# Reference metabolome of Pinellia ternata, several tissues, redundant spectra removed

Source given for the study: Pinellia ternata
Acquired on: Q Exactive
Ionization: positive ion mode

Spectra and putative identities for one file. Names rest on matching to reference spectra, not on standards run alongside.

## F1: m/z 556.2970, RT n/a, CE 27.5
(53.040 5) "C4H5+"
(57.034 5) "C3H5O+"
(59.050 19) "C3H7O+"
(69.034 15) "C4H5O+"
(69.071 9) "C5H9+"
(71.050 5) "C4H7O+"
(72.082 7)
(81.034 13) "C5H5O+"
(85.029 70) "C4H5O2+"
(87.045 4) "C4H7O2+"
(97.029 28) "C5H5O2+"
(98.097 6)
(99.045 38) "C5H7O2+"
(103.039 83) "C4H7O3+"
(105.055 8) "C4H9O3+"
(109.029 16) "C6H5O2+"
(111.117 9) "C8H15+"
(123.044 6) "C7H7O2+"
(127.039 100) "C6H7O3+"
(129.128 21) "C8H17O+"
(145.050 64) "C6H9O4+"
(163.060 64) "C6H11O5+"
(187.060 4)
(205.071 5) "C8H13O6+"
(271.081 10) "C12H15O7+"
(289.092 9) "C12H17O8+"
(307.102 20) "C12H19O9+"
(394.296 7)
Call: C24H46NO13+; most likely C24H42O13 as [M+NH4]+. No structure assigned. Confidence 0.93.

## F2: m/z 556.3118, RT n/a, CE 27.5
(57.034 2) "C3H5O+"
(58.066 5) "C3H8N+"
(61.029 1) "C2H5O2+"
(69.034 4) "C4H5O+"
(70.066 2) "C4H8N+"
(79.055 1) "C6H7+"
(81.071 1) "C6H9+"
(84.081 7) "C5H10N+"
(85.029 6) "C4H5O2+"
(96.081 2) "C6H10N+"
(97.029 2) "C5H5O2+"
(110.097 5) "C7H12N+"
(111.105 1)
(123.044 5) "C7H7O2+"
(128.107 8) "C7H14NO+"
(131.049 2) "C9H7O+"
(137.060 2) "C8H9O2+"
(149.060 3) "C9H9O2+"
(161.060 2) "C10H9O2+"
(163.075 3) "C10H11O2+"
(182.154 2) "C11H20NO+"
(186.148 2) "C10H20NO2+"
(224.165 2) "C13H22NO2+"
(358.239 2) "C22H32NO3+"
(376.248 15) "C22H34NO4+"
(394.259 20) "C22H36NO5+"
(538.300 5) "C28H44NO9+ (H2O lost)"
(556.311 100) "C28H46NO10+ (precursor)"
Call: The ion is C28H46NO10+. Confidence 0.99.

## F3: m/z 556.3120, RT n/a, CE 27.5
(58.066 2) "C3H8N+"
(69.034 4) "C4H5O+"
(70.066 6) "C4H8N+"
(79.055 2) "C6H7+"
(84.081 3) "C5H10N+"
(85.029 5) "C4H5O2+"
(88.076 4) "C4H10NO+"
(91.055 2) "C7H7+"
(97.029 2) "C5H5O2+"
(110.097 6) "C7H12N+"
(123.044 5) "C7H7O2+"
(124.113 3) "C8H14N+"
(128.107 6) "C7H14NO+"
(131.049 3) "C9H7O+"
(137.060 5) "C8H9O2+"
(149.060 4) "C9H9O2+"
(161.060 2) "C10H9O2+"
(163.076 3) "C10H11O2+"
(175.075 2) "C11H11O2+"
(182.154 2) "C11H20NO+"
(186.149 3) "C10H20NO2+"
(187.075 2) "C12H11O2+"
(252.196 2) "C15H26NO2+"
(348.217 5) "C20H30NO4+"
(376.248 15) "C22H34NO4+"
(394.259 20) "C22H36NO5+"
(538.301 7) "C28H44NO9+ (H2O lost)"
(556.311 100) "C28H46NO10+ (precursor)"
Call: The ion is C28H46NO10+. Confidence 0.99.

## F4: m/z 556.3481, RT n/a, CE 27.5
(57.034 2) "C3H5O+"
(58.066 4) "C3H8N+"
(69.034 3) "C4H5O+"
(70.066 3) "C4H8N+"
(72.081 2) "C4H10N+"
(81.070 2) "C6H9+"
(84.081 6) "C5H10N+"
(85.029 3) "C4H5O2+"
(87.045 1) "C4H7O2+"
(96.081 3) "C6H10N+"
(98.097 3) "C6H12N+"
(110.097 8) "C7H12N+"
(111.105 3)
(114.092 1) "C6H12NO+"
(123.044 2) "C7H7O2+"
(124.113 2) "C8H14N+"
(128.107 20) "C7H14NO+"
(153.055 10) "C8H9O3+"
(163.076 1) "C10H11O2+"
(222.221 4)
(360.253 5) "C22H34NO3+"
(361.261 1)
(375.277 1)
(376.285 12) "C23H38NO3+"
(378.265 2) "C22H36NO4+"
(394.296 13) "C23H40NO4+"
(538.338 9) "C29H48NO8+ (H2O lost)"
(556.348 100) "C29H50NO9+ (precursor)"
Call: Best ion formula, uncertain: C29H50NO9+. Confidence 0.74.

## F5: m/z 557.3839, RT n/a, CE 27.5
(55.055 22) "C4H7+"
(67.055 41) "C5H7+"
(79.055 41) "C6H7+"
(81.071 42) "C6H9+"
(91.055 43) "C7H7+"
(93.070 40) "C7H9+"
(95.086 29) "C7H11+"
(105.070 37) "C8H9+"
(107.086 19) "C8H11+"
(117.070 23) "C9H9+"
(119.086 31) "C9H11+"
(129.070 21) "C10H9+"
(131.086 29) "C10H11+"
(133.101 21) "C10H13+"
(143.086 25) "C11H11+"
(145.101 25) "C11H13+"
(147.117 19) "C11H15+"
(155.086 19) "C12H11+"
(157.101 18) "C12H13+"
(159.117 16) "C12H15+"
(169.101 22) "C13H13+"
(171.117 27) "C13H15+"
(183.117 17) "C14H15+"
(259.206 18) "C18H27O+"
(447.326 27) "C31H43O2+"
(465.336 22) "C31H45O3+ (C3H8O3 lost)"
(539.373 100) "C34H51O5+ (H2O lost)"
(557.384 56) "C34H53O6+ (precursor)"
Call: The ion is C34H53O6+. Confidence 1.00.

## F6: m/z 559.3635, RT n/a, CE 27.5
(55.055 17) "C4H7+"
(67.055 38) "C5H7+"
(69.071 14) "C5H9+"
(79.055 46) "C6H7+"
(81.071 38) "C6H9+"
(91.055 41) "C7H7+"
(93.070 58) "C7H9+"
(95.086 43) "C7H11+"
(105.070 39) "C8H9+"
(107.086 43) "C8H11+"
(117.070 17) "C9H9+"
(119.086 34) "C9H11+"
(121.101 23) "C9H13+"
(131.086 15) "C10H11+"
(133.101 28) "C10H13+"
(135.117 48) "C10H15+"
(145.101 41) "C11H13+"
(147.117 29) "C11H15+"
(159.117 11) "C12H15+"
(161.133 22) "C12H17+"
(163.112 53) "C11H15O+"
(175.148 15) "C13H19+"
(227.128 100) "C12H19O4+"
(241.195 34) "C18H25+"
(259.206 71) "C18H27O+"
(283.154 48) "C15H23O5+"
(333.242 65) "C21H33O3+"
(541.351 23)
Call: The ion is C33H51O7+. Confidence 0.96.

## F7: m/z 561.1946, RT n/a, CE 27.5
(175.036 2) "C8H8NaO3+"
(185.043 1) "C6H10NaO5+"
(202.060 4) "C10H11NaO3+•"
(219.064 1) "C10H12NaO4+"
(351.106 5) "C15H20NaO8+"
(365.121 5) "C16H22NaO8+"
(399.142 5) "C20H24NaO7+"
(457.327 1)
(561.194 100) "C26H34NaO12+ (precursor)"
Call: C26H34NaO12+; most likely C26H34O12 as [M+Na]+. No structure assigned. Class: Lignan glycosides. Confidence 0.98.
Candidates for C26H34O12 [M+Na]+, with the chance of each: Citrusin A, COc1cc(C=CCO)ccc1OC(CO)C(O)c1ccc(OC2OC(CO)C(O)C(O)C2O)c(OC)c1 (45%) | COc1cc(C(O)C(COC2OC(CO)C(O)C(O)C2O)Oc2ccc(C=CCO)cc2OC)ccc1O (4%) | COc1ccc(C=CCO)cc1OC(CO)C(O)c1ccc(OC2OC(CO)C(O)C(O)C2O)c(OC)c1 (3%) | something else (48%)

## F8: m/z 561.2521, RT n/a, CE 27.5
(67.055 1) "C5H7+"
(69.034 1) "C4H5O+"
(70.066 1)
(81.071 1) "C6H9+"
(85.029 1) "C4H5O2+"
(86.097 1)
(103.040 1) "C4H7O3+"
(107.087 1) "C8H11+"
(127.038 2)
(175.087 1)
(185.042 1) "C6H10NaO5+"
(285.095 1) "C11H18NaO7+"
(287.076 1) "C12H15O8+"
(313.163 1) "C14H26NaO6+"
(329.086 2) "C12H18NaO9+"
(329.157 1) "C14H26NaO7+"
(347.095 3) "C12H20NaO10+"
(395.204 4) "C19H32NaO7+"
(397.182 2)
(411.199 3) "C19H32NaO8+"
(413.178 2) "C18H30NaO9+"
(417.210 1) "C18H34NaO9+"
(439.192 1)
(457.205 11) "C20H34NaO10+"
(473.198 2)
(499.254 2)
(501.231 1) "C22H38NaO11+ (C2H4O2 lost)"
(561.251 100) "C24H42NaO13+ (precursor)"
Call: C24H42NaO13+; most likely C24H42O13 as [M+Na]+. No structure assigned. Confidence 0.99.

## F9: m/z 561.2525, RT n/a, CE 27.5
(69.071 1)
(70.066 1)
(86.097 1)
(99.045 1)
(103.039 1)
(127.037 1) "C4H8NaO3+"
(185.042 1) "C6H10NaO5+"
(285.093 1)
(287.074 1) "C10H16NaO8+"
(313.162 2) "C14H26NaO6+"
(329.084 2) "C12H18NaO9+"
(347.095 4) "C12H20NaO10+"
(395.204 8) "C19H32NaO7+"
(397.182 3) "C18H30NaO8+"
(399.272 1)
(439.195 1)
(457.204 19) "C20H34NaO10+"
(458.205 1)
(499.251 1)
(561.252 100) "C24H42NaO13+ (precursor)"
Call: C24H42NaO13+; most likely C24H42O13 as [M+Na]+. No structure assigned. Confidence 0.98.

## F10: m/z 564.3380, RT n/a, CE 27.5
(55.019 5) "C3H3O+"
(55.055 10) "C4H7+"
(57.034 5) "C3H5O+"
(67.055 21) "C5H7+"
(69.071 14) "C5H9+"
(79.055 17) "C6H7+"
(81.071 50) "C6H9+"
(83.086 8) "C6H11+"
(91.055 15) "C7H7+"
(93.070 17) "C7H9+"
(95.086 16) "C7H11+"
(97.065 6) "C6H9O+"
(105.070 15) "C8H9+"
(107.050 6) "C7H7O+"
(107.086 15) "C8H11+"
(109.065 20) "C7H9O+"
(119.086 14) "C9H11+"
(121.102 9) "C9H13+"
(123.081 6) "C8H11O+"
(131.086 7) "C10H11+"
(133.101 10) "C10H13+"
(145.101 8) "C11H13+"
(147.117 9) "C11H15+"
(149.096 6) "C10H13O+"
(275.200 31) "C18H27O2+"
(293.211 12) "C18H29O3+"
(349.237 75)
(367.248 100) "C21H35O5+"
Call: C27H50NO11+; most likely C27H46O11 as [M+NH4]+. No structure assigned. Confidence 0.90.

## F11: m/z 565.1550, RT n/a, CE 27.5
(121.029 40) "C7H5O2+"
(295.060 100) "C17H11O5+"
(307.060 54) "C18H11O5+"
(308.067 18) "C18H12O5+•"
(309.076 22) "C18H13O5+"
(321.075 54) "C19H13O5+"
(325.071 56) "C18H13O6+"
(333.074 30)
(335.091 31)
(337.071 43) "C19H13O6+"
(345.075 20)
(349.070 78)
(351.086 26) "C20H15O6+"
(361.069 36)
(363.086 38)
(373.070 19)
(375.088 17)
(379.081 63)
(391.081 64)
(403.081 22) "C23H15O7+"
(409.092 69)
(427.103 94) "C22H19O9+"
(481.113 43) "C25H21O10+ (CH8O4 lost)"
(499.123 41) "C25H23O11+ (CH6O3 lost)"
(511.124 86) "C26H23O11+ (3 H2O lost)"
(529.134 73) "C26H25O12+ (2 H2O lost)"
(547.144 27) "C26H27O13+ (H2O lost)"
(565.156 17) "C26H29O14+ (precursor)"
Call: Neutral formula C26H28O14 ([M+H]+); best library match Isoschaftoside, SMILES O=c1cc(-c2ccc(O)cc2)oc2c(C3OC(CO)C(O)C(O)C3O)c(O)c(C3OCC(O)C(O)C3O)c(O)c12. The isomer Schaftoside (O=c1cc(-c2ccc(O)cc2)oc2c(C3OCC(O)C(O)C3O)c(O)c(C3OC(CO)C(O)C(O)C3O)c(O)c12) fits about as well.

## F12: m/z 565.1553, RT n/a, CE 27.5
(121.029 32) "C7H5O2+"
(295.060 86) "C17H11O5+"
(307.060 53) "C18H11O5+"
(321.076 49) "C19H13O5+"
(325.071 78) "C18H13O6+"
(333.076 26)
(335.091 20) "C20H15O5+"
(337.070 50) "C19H13O6+"
(349.071 70)
(351.086 28) "C20H15O6+"
(361.071 27)
(379.081 100)
(391.081 39)
(397.091 45) "C21H17O8+"
(403.082 29) "C23H15O7+"
(409.092 39)
(427.103 30) "C22H19O9+"
(433.092 32) "C24H17O8+"
(445.110 20)
(451.103 32) "C24H19O9+"
(457.113 30) "C23H21O10+"
(469.113 60) "C24H21O10+ (C2H8O4 lost)"
(481.113 31) "C25H21O10+ (CH8O4 lost)"
(493.113 23) "C26H21O10+ (H8O4 lost)"
(499.124 41) "C25H23O11+ (CH6O3 lost)"
(511.124 35) "C26H23O11+ (3 H2O lost)"
(529.135 34) "C26H25O12+ (2 H2O lost)"
(547.145 30) "C26H27O13+ (H2O lost)"
Call: [M+H]+ of Isoschaftoside (C26H28O14); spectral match. O=c1cc(-c2ccc(O)cc2)oc2c(C3OC(CO)C(O)C(O)C3O)c(O)c(C3OCC(O)C(O)C3O)c(O)c12 Could also be Schaftoside (O=c1cc(-c2ccc(O)cc2)oc2c(C3OCC(O)C(O)C3O)c(O)c(C3OC(CO)C(O)C(O)C3O)c(O)c12).

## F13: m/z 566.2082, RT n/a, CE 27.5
(69.034 2)
(70.066 4)
(84.081 2)
(85.029 8) "C4H5O2+"
(86.097 2)
(91.055 11) "C7H7+"
(97.029 2)
(119.049 23) "C8H7O+"
(145.049 2)
(147.044 20) "C9H7O2+"
(157.039 3)
(175.039 39) "C10H7O3+"
(179.070 2)
(192.042 11) "C10H8O4+•"
(207.065 100) "C11H11O4+"
(208.069 2)
(225.076 64) "C11H13O5+"
Call: C23H36NO15+; most likely C23H32O15 as [M+NH4]+. No structure assigned. Class: Cinnamic acids and derivatives. Confidence 0.98.

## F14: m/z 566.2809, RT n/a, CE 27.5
(69.034 13) "C4H5O+"
(81.034 16) "C5H5O+"
(85.029 82) "C4H5O2+"
(97.029 20) "C5H5O2+"
(99.045 44) "C5H7O2+"
(103.039 100) "C4H7O3+"
(105.070 27) "C8H9+"
(109.029 20) "C6H5O2+"
(119.086 16) "C9H11+"
(127.039 100) "C6H7O3+"
(133.101 18) "C10H13+"
(145.050 68) "C6H9O4+"
(161.096 11) "C11H13O+"
(161.133 29) "C12H17+"
(163.060 73) "C6H11O5+"
(163.112 30) "C11H15O+"
(179.107 20) "C11H15O2+"
(207.138 19) "C13H19O2+"
(225.148 18) "C13H21O3+"
(289.091 11)
(295.059 12)
(296.064 15)
(307.102 23)
(326.074 12)
(350.075 11)
(380.084 17)
(512.126 16)
(530.138 14)
Call: C25H44NO13+; most likely C25H40O13 as [M+NH4]+. No structure assigned. Confidence 0.98.

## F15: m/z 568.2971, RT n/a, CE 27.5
(69.034 5) "C4H5O+"
(69.071 3)
(70.066 3)
(79.055 4)
(81.071 7) "C6H9+"
(85.029 10) "C4H5O2+"
(91.055 8) "C7H7+"
(93.071 8) "C7H9+"
(95.086 6) "C7H11+"
(97.029 3)
(105.070 14) "C8H9+"
(107.086 12) "C8H11+"
(109.102 3)
(117.070 4)
(119.086 20) "C9H11+"
(121.102 6) "C9H13+"
(131.086 40) "C10H11+"
(133.101 14) "C10H13+"
(135.080 4) "C9H11O+"
(143.086 4)
(145.101 12) "C11H13+"
(147.117 5) "C11H15+"
(158.109 6)
(161.133 5) "C12H17+"
(163.148 4)
(173.133 100) "C13H17+"
(175.148 42) "C13H19+"
(191.143 46) "C13H19O+"
Call: C25H46NO13+; most likely C25H42O13 as [M+NH4]+. No structure assigned. Confidence 0.98.

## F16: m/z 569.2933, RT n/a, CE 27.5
(185.042 1) "C6H10NaO5+"
(259.080 1) "C9H16NaO7+"
(321.168 1) "C16H26NaO5+"
(407.241 2) "C21H36NaO6+"
(457.204 1) "C20H34NaO10+"
(471.220 1) "C21H36NaO10+ (C6H10O lost)"
(481.241 1) "C23H38NaO9+ (C4H8O2 lost)"
(483.220 6) "C22H36NaO10+ (C5H10O lost)"
(483.288 1)
(569.293 100) "C27H46NaO11+ (precursor)"
Call: C27H46NaO11+; most likely C27H46O11 as [M+Na]+. No structure assigned. Confidence 0.98.

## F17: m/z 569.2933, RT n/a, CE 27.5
(203.053 1) "C6H12NaO6+"
(259.080 1) "C9H16NaO7+"
(321.167 1) "C16H26NaO5+"
(333.202 1)
(407.243 2) "C23H35O6+"
(471.218 1)
(483.220 6) "C22H36NaO10+ (C5H10O lost)"
(569.293 100) "C27H46NaO11+ (precursor)"
Call: C27H46NaO11+; most likely C27H46O11 as [M+Na]+. No structure assigned. Confidence 0.97.

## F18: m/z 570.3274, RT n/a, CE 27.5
(55.055 2) "C4H7+"
(56.050 3) "C3H6N+"
(57.034 2) "C3H5O+"
(61.029 3) "C2H5O2+"
(67.055 5) "C5H7+"
(69.034 9) "C4H5O+"
(70.066 4) "C4H8N+"
(79.055 3) "C6H7+"
(81.034 3) "C5H5O+"
(81.071 3) "C6H9+"
(82.066 5) "C5H8N+"
(85.029 12) "C4H5O2+"
(87.045 2) "C4H7O2+"
(93.070 3) "C7H9+"
(94.066 3) "C6H8N+"
(95.086 3) "C7H11+"
(96.081 3) "C6H10N+"
(97.029 5) "C5H5O2+"
(112.076 5) "C6H10NO+"
(123.044 34) "C7H7O2+"
(224.201 3) "C14H26NO+"
(304.227 5) "C19H30NO2+"
(330.243 23) "C21H32NO2+"
(348.253 52) "C21H34NO3+"
(390.264 4) "C23H36NO4+"
(408.274 32) "C23H38NO5+"
(510.307 8) "C27H44NO8+ (C2H4O2 lost)"
(570.327 100) "C29H48NO10+ (precursor)"
Call: C29H48NO10+; most likely C29H47NO10 as [M+H]+. No structure assigned. Confidence 0.97.

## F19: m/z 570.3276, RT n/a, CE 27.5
(56.050 4) "C3H6N+"
(57.034 7) "C3H5O+"
(61.029 3) "C2H5O2+"
(69.034 10) "C4H5O+"
(72.045 4) "C3H6NO+"
(72.082 13) "C4H10N+"
(79.055 8) "C6H7+"
(81.034 5) "C5H5O+"
(81.071 7) "C6H9+"
(85.029 15) "C4H5O2+"
(97.029 6) "C5H5O2+"
(97.065 8) "C6H9O+"
(98.097 51) "C6H12N+"
(99.081 11) "C6H11O+"
(123.044 25) "C7H7O2+"
(127.039 5) "C6H7O3+"
(142.123 45) "C8H16NO+"
(147.044 9) "C9H7O2+"
(149.060 36) "C9H9O2+"
(161.060 4) "C10H9O2+"
(163.076 5) "C10H11O2+"
(175.076 6) "C11H11O2+"
(193.086 8) "C11H13O3+"
(217.123 4) "C14H17O2+"
(390.264 20) "C23H36NO4+"
(408.275 5) "C23H38NO5+"
(552.317 81) "C29H46NO9+ (H2O lost)"
(570.327 100) "C29H48NO10+ (precursor)"
Call: Best ion formula, uncertain: C29H48NO10+. Confidence 0.83.

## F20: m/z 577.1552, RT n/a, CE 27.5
(121.029 35) "C7H5O2+"
(203.034 20) "C11H7O4+"
(283.060 17) "C16H11O5+"
(295.060 100) "C17H11O5+"
(307.060 71) "C18H11O5+"
(308.068 21) "C18H12O5+•"
(309.075 26) "C18H13O5+"
(321.075 48) "C19H13O5+"
(325.070 72) "C18H13O6+"
(335.091 26) "C20H15O5+"
(337.071 46) "C19H13O6+"
(349.071 59) "C20H13O6+"
(351.086 20) "C20H15O6+"
(363.086 22)
(375.086 22)
(379.082 24) "C21H15O7+"
(391.081 37)
(393.097 16)
(403.080 17)
(409.092 31) "C22H17O8+"
(421.092 42)
(427.102 34) "C22H19O9+"
(439.102 69) "C23H19O9+"
(457.114 27) "C23H21O10+"
(481.114 32) "C25H21O10+ (C2H8O4 lost)"
(523.123 36) "C27H23O11+ (3 H2O lost)"
(541.134 55) "C27H25O12+ (2 H2O lost)"
(559.144 52) "C27H27O13+ (H2O lost)"
Call: Level 3: related to the [M+H]+ ion of Vicenin 2, O=c1cc(-c2ccc(O)cc2)oc2c(C3OC(CO)C(O)C(O)C3O)c(O)c(C3OC(CO)C(O)C(O)C3O)c(O)c12, with -H2O (-18.0106 Da). Ion formula C27H29O14+. Likely change: water lost: an anhydro form, or an in-source dehydration ion of the same compound. The formula is firmer than the structure.
